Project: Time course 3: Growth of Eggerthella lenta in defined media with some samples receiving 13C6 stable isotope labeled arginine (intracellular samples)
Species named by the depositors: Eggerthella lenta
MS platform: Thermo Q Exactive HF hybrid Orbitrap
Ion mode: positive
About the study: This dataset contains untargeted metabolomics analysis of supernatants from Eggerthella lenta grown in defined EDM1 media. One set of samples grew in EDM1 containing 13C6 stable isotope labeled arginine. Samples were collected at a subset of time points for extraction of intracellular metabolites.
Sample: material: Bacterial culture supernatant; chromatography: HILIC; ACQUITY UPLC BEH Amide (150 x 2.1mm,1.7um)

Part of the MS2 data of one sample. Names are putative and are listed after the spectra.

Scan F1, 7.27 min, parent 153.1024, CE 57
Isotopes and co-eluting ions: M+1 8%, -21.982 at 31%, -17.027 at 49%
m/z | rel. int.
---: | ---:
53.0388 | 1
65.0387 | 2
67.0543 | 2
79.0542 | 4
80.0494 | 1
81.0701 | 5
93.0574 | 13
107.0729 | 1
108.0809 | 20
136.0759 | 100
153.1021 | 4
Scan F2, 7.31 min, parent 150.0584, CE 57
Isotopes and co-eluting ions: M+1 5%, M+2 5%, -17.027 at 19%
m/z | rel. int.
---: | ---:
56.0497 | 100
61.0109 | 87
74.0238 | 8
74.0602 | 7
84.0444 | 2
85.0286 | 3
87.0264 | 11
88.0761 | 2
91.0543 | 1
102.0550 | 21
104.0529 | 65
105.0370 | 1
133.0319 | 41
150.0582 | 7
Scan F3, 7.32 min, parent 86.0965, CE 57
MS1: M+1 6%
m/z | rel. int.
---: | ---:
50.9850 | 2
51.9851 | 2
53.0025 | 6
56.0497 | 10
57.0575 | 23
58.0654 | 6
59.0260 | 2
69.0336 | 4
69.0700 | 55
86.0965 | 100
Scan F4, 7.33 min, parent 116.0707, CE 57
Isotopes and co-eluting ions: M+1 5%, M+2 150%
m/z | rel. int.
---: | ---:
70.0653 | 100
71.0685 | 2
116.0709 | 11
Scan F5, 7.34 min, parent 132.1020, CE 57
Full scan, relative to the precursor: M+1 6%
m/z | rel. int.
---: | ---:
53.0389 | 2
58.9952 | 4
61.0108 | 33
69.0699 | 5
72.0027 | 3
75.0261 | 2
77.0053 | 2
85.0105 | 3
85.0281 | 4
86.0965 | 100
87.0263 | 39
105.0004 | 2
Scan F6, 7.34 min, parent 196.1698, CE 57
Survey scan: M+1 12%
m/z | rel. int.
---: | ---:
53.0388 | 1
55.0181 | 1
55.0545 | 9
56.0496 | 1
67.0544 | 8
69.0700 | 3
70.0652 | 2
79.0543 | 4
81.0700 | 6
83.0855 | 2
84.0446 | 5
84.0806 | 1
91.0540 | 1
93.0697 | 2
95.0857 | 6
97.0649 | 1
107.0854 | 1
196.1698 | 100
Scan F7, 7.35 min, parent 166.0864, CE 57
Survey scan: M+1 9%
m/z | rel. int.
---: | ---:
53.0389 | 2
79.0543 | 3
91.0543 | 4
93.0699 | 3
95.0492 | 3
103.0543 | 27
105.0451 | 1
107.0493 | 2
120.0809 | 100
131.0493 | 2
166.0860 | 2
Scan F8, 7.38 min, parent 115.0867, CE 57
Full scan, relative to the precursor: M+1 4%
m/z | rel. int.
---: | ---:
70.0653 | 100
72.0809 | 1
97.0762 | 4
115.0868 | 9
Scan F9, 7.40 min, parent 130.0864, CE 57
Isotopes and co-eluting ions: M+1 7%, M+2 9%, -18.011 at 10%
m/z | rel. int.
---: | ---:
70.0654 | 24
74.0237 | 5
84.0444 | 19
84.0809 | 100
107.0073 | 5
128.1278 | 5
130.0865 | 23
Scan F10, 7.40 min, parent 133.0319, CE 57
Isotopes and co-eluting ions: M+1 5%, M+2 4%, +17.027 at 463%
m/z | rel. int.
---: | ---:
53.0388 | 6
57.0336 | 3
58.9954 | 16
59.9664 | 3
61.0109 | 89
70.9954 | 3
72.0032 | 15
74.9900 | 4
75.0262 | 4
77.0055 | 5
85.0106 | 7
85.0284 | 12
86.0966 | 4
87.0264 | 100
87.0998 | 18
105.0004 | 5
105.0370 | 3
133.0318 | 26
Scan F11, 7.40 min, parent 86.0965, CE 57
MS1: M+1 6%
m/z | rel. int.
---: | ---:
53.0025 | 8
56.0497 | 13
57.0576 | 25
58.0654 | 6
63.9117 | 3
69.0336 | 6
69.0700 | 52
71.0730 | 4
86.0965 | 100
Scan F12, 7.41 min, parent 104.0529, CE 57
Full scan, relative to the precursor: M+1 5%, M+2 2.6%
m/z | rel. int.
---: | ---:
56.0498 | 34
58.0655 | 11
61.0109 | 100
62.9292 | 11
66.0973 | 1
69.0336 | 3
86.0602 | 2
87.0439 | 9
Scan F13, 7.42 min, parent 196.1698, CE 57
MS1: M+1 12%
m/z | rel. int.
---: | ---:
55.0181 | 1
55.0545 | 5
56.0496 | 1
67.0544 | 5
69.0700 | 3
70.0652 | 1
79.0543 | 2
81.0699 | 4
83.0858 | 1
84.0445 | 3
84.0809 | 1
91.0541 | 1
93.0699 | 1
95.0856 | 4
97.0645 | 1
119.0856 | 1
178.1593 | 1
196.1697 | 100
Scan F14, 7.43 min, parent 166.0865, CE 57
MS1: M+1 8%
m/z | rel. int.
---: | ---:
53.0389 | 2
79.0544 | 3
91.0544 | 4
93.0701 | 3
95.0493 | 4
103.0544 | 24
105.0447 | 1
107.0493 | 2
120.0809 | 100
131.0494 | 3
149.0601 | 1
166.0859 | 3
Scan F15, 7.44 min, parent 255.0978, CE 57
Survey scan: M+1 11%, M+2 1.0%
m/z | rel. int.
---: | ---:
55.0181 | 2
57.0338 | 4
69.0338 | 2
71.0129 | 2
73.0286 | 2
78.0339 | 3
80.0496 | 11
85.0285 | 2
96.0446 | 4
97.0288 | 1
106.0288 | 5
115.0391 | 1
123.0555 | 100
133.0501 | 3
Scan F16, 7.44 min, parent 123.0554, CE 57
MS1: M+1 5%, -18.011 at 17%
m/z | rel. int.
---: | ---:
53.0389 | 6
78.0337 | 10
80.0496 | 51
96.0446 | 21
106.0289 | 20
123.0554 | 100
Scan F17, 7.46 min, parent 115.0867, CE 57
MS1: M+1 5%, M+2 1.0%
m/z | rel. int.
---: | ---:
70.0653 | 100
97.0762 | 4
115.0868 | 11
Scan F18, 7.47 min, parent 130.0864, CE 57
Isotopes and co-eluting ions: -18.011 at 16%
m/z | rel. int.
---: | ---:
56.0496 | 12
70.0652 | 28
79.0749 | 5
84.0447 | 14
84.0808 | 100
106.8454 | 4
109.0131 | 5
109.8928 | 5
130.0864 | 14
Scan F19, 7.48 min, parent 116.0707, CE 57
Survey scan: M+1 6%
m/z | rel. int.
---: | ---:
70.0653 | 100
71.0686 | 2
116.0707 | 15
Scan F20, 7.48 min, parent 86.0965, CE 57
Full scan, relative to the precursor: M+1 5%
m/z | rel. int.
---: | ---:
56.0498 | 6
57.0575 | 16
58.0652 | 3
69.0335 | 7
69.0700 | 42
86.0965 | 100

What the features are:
F1 (153.1024): Likely formula C8H12N2O ([M+H]+, ion C8H13N2O+). Likely class: Pyridines and derivatives.
Candidates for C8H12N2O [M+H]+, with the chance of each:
- 3-(aminomethyl)-4,6-dimethyl-1H-pyridin-2-one, Cc1cc(C)c(CN)c(=O)[nH]1 (0.07)
- 4-(aminomethyl)-2,5-dimethylpyridin-3-ol, Cc1cnc(C)c(O)c1CN (0.04)
- not listed (0.89)
Assigned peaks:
- 153.1021: C8H13N2O+ precursor
- 136.0759: C8H10NO+ (loss of NH3)
- 108.0809: C7H10N+ (loss of CH3NO)
- 93.0574: C6H7N+•
- 81.0701: C6H9+ (loss of C2H4N2O)
- 79.0542: C6H7+ (loss of C2H6N2O)
F2 (150.0584): Level 2: Methionine | C5H11NO2S | [M+H]+ | CSCCC(N)C(=O)O. Class: Organic acids and derivatives / Carboxylic acids and derivatives.
Assigned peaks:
- 150.0582: C5H12NO2S+ precursor
- 133.0319: C5H9O2S+ (loss of NH3)
- 105.0370: C4H9OS+ (loss of CH3NO)
- 104.0529: C4H10NS+ (loss of CH2O2)
- 102.0550: C4H8NO2+ (loss of CH4S)
- 87.0264: C4H7S+ (loss of CH5NO2)
- 85.0286: C4H5O2+ (loss of CH7NS)
- 84.0444: C4H6NO+ (loss of CH6OS)
- 74.0602: C3H8NO+ (loss of C2H4OS)
- 74.0238: C2H4NO2+ (loss of C3H8S)
- 61.0109: C2H5S+ (loss of C3H7NO2)
- 56.0497: C3H6N+ (loss of C2H6O2S)
F3 (86.0965): Composition C5H12N+; not identified further.
Assigned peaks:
- 86.0965: C5H12N+ precursor
- 69.0700: C5H9+ (loss of NH3)
- 58.0654: C3H8N+ (loss of C2H4)
- 56.0497: C3H6N+ (loss of C2H6)
F4 (116.0707): [M+H]+ of C5H9NO2: Proline, O=C(O)C1CCCN1. Likely class: Carboxylic acids and derivatives.
Candidates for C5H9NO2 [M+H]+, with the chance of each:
- Proline, O=C(O)C1CCCN1 (0.92)
- not listed (0.08)
Assigned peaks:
- 116.0709: C5H10NO2+ precursor
- 70.0653: C4H8N+ pyrrolinium (proline/pyrrolidine immonium)
F5 (132.1020): Likely formula C6H13NO2 ([M+H]+, ion C6H14NO2+). Likely class: Carboxylic acids and derivatives.
Candidates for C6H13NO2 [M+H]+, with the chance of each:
- Leucine, CC(C)CC(N)C(=O)O (0.28)
- Isoleucine, CCC(C)C(N)C(=O)O (0.13)
- Norleucine, CCCCC(N)C(=O)O (0.03)
- not listed (0.56)
Assigned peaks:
- 86.0965: C5H12N+ (loss of CH2O2)
- 69.0699: C5H9+ (loss of CH5NO2)
F6 (196.1698): Likely formula C12H21NO ([M+H]+, ion C12H22NO+).
Candidates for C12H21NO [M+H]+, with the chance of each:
- 5-[(E)-oct-1-enyl]pyrrolidin-2-one, CCCCCCC=CC1CCC(=O)N1 (0.16)
- not listed (0.84)
Assigned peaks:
- 196.1698: C12H22NO+ precursor
- 107.0854: C8H11+ (loss of C4H11NO)
- 97.0649: C6H9O+ (loss of C6H13N)
- 95.0857: C7H11+
- 93.0697: C7H9+
- 91.0540: C7H7+
- 84.0806: C5H10N+
- 84.0446: C4H6NO+
- 83.0855: C6H11+
- 81.0700: C6H9+
- 79.0543: C6H7+
- 70.0652: C4H8N+
- 69.0700: C5H9+
- 67.0544: C5H7+
- 56.0496: C3H6N+
- 55.0545: C4H7+
- 55.0181: C3H3O+
- 53.0388: C4H5+
F7 (166.0864): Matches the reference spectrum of Phenylalanine. Formula C9H11NO2, ion [M+H]+, structure C(c1ccccc1)C(N)C(=O)O.
Assigned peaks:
- 166.0860: C9H12NO2+ precursor
- 120.0809: C8H10N+ phenylalanine immonium
- 107.0493: C7H7O+ (loss of C2H5NO)
- 103.0543: C8H7+ (loss of CH5NO2)
- 95.0492: C6H7O+ (loss of C3H5NO)
- 93.0699: C7H9+ (*Cc1ccccc1)
- 91.0543: C7H7+ benzyl/tropylium
- 79.0543: C6H7+ (*c1ccccc1)
- 53.0389: C4H5+
F8 (115.0867): Composition C5H11N2O+; not identified further. Likely class: Carboxylic acids and derivatives.
Candidates, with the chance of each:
- 3-aminopiperidin-2-one, NC1CCCNC1=O as [M+H]+ (0.34)
- Ornithine, NCCCC(N)C(=O)O as [M+H-H2O]+ (0.28)
- prolinamide, NC(=O)C1CCCN1 as [M+H]+ (0.07)
- not listed (0.31)
Assigned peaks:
- 115.0868: C5H11N2O+ precursor
- 97.0762: C5H9N2+ (loss of H2O)
- 70.0653: C4H8N+ (loss of CH3NO)
F9 (130.0864): Likely formula C6H11NO2 ([M+H]+, ion C6H12NO2+). Likely class: Carboxylic acids and derivatives. Confidence 0.97.
Candidates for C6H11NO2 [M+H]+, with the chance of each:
- Pipecolic acid, O=C(O)C1CCCCN1 (0.50)
- not listed (0.50)
Assigned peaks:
- 130.0865: C6H12NO2+ precursor
- 84.0809: C5H10N+ (loss of CH2O2)
- 84.0444: C4H6NO+ (loss of C2H6O)
- 74.0237: C2H4NO2+ (loss of C4H8)
- 70.0654: C4H8N+ (loss of C2H4O2)
F10 (133.0319): Composition C5H9O2S+; not identified further. Confidence 1.00.
Assigned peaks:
- 133.0318: C5H9O2S+ precursor
- 105.0004: C3H5O2S+ (loss of C2H4)
- 87.0264: C4H7S+ (loss of CH2O2)
- 85.0284: C4H5O2+ (loss of CH4S)
- 85.0106: C4H5S+ (loss of CH4O2)
- 77.0055: C2H5OS+ (loss of C3H4O)
- 75.0262: C3H7S+ (loss of C2H2O2)
- 74.9900: C2H3OS+ (loss of C3H6O)
- 61.0109: C2H5S+ (loss of C3H4O2)
- 58.9954: C2H3S+ (loss of C3H6O2)
- 53.0388: C4H5+ (loss of CH4O2S)
F11 (86.0965): Composition C5H12N+; not identified further.
Assigned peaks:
- 86.0965: C5H12N+ precursor
- 69.0700: C5H9+ (loss of NH3)
- 58.0654: C3H8N+ (loss of C2H4)
- 56.0497: C3H6N+ (loss of C2H6)
F12 (104.0529): Composition C4H10NS+; not identified further. May be an in-source fragment. Confidence 1.00.
Assigned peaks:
- 61.0109: C2H5S+ (loss of C2H5N)
- 58.0655: C3H8N+ (loss of CH2S)
- 56.0498: C3H6N+ (loss of CH4S)
F13 (196.1698): Likely formula C12H21NO ([M+H]+, ion C12H22NO+). Confidence 0.75.
Candidates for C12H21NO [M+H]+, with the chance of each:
- 5-[(E)-oct-1-enyl]pyrrolidin-2-one, CCCCCCC=CC1CCC(=O)N1 (0.17)
- not listed (0.83)
Assigned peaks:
- 196.1697: C12H22NO+ precursor
- 178.1593: C12H20N+ (loss of H2O)
- 119.0856: C9H11+ (loss of C3H11NO)
- 97.0645: C6H9O+ (loss of C6H13N)
- 95.0856: C7H11+
- 93.0699: C7H9+
- 91.0541: C7H7+
- 84.0809: C5H10N+
- 84.0445: C4H6NO+
- 83.0858: C6H11+
- 81.0699: C6H9+
- 79.0543: C6H7+
- 70.0652: C4H8N+
- 69.0700: C5H9+
- 67.0544: C5H7+
- 56.0496: C3H6N+
- 55.0545: C4H7+
- 55.0181: C3H3O+
F14 (166.0865): C9H11NO2, seen as [M+H]+. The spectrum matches Phenylalanine, NC(Cc1ccccc1)C(=O)O (MSI level 2).
Assigned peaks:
- 166.0859: C9H12NO2+ precursor
- 131.0494: C9H7O+ (loss of H2O + NH3)
- 120.0809: C8H10N+ (loss of CH2O2)
- 107.0493: C7H7O+ (loss of C2H5NO)
- 103.0544: C8H7+ (loss of CH5NO2)
- 93.0701: C7H9+ (loss of C2H3NO2)
- 91.0544: C7H7+ (loss of C2H5NO2)
- 79.0544: C6H7+ (loss of C3H5NO2)
F15 (255.0978): [M]+, C11H15N2O5, NC(=O)c1ccc[n+](C2OC(CO)C(O)C2O)c1, Nicotinamide riboside [level 2]. Compound class: Organic oxygen compounds / Organooxygen compounds.
Assigned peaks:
- 123.0555: C6H7N2O+
- 106.0288: C6H4NO+
- 96.0446: C5H6NO+
- 85.0285: C4H5O2+
- 80.0496: C5H6N+
- 78.0339: C5H4N+
- 73.0286: C3H5O2+
- 71.0129: C3H3O2+
- 69.0338: C4H5O+
- 57.0338: C3H5O+
- 55.0181: C3H3O+
F16 (123.0554): Composition C6H7N2O+; not identified further. Likely class: Pyridines and derivatives.
Assigned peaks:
- 123.0554: C6H7N2O+ precursor
- 106.0289: C6H4NO+ (loss of NH3)
- 96.0446: C5H6NO+ (loss of HCN)
- 80.0496: C5H6N+ (loss of HNCO)
- 78.0337: C5H4N+ (loss of CH3NO)
- 53.0389: C4H5+ (loss of C2H2N2O)
F17 (115.0867): Composition C5H11N2O+; not identified further. Likely class: Carboxylic acids and derivatives. Confidence 1.00.
Candidates, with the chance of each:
- 3-aminopiperidin-2-one, NC1CCCNC1=O as [M+H]+ (0.34)
- Ornithine, NCCCC(N)C(=O)O as [M+H-H2O]+ (0.28)
- prolinamide, NC(=O)C1CCCN1 as [M+H]+ (0.07)
- not listed (0.31)
Assigned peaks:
- 115.0868: C5H11N2O+ precursor
- 70.0653: C4H8N+ (loss of CH3NO)
F18 (130.0864): Likely formula C6H11NO2 ([M+H]+, ion C6H12NO2+). Likely class: Carboxylic acids and derivatives. Confidence 0.96.
Candidates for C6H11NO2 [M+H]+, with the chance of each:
- Pipecolic acid, O=C(O)C1CCCCN1 (0.50)
- not listed (0.50)
Assigned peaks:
- 130.0864: C6H12NO2+ precursor
- 84.0808: C5H10N+ (loss of CH2O2)
- 84.0447: C4H6NO+ (loss of C2H6O)
- 70.0652: C4H8N+ (loss of C2H4O2)
- 56.0496: C3H6N+ (loss of C3H6O2)
F19 (116.0707): [M+H]+ of C5H9NO2: Proline, O=C(O)C1CCCN1. Likely class: Carboxylic acids and derivatives.
Candidates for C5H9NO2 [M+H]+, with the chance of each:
- Proline, O=C(O)C1CCCN1 (0.92)
- not listed (0.08)
Assigned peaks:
- 116.0707: C5H10NO2+ precursor
- 70.0653: C4H8N+ pyrrolinium (proline/pyrrolidine immonium)
F20 (86.0965): Composition C5H12N+; not identified further. May be an in-source fragment. Confidence 1.00.
Assigned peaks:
- 86.0965: C5H12N+ precursor
- 69.0700: C5H9+ (loss of NH3)
- 58.0652: C3H8N+ (loss of C2H4)
- 56.0498: C3H6N+ (loss of C2H6)
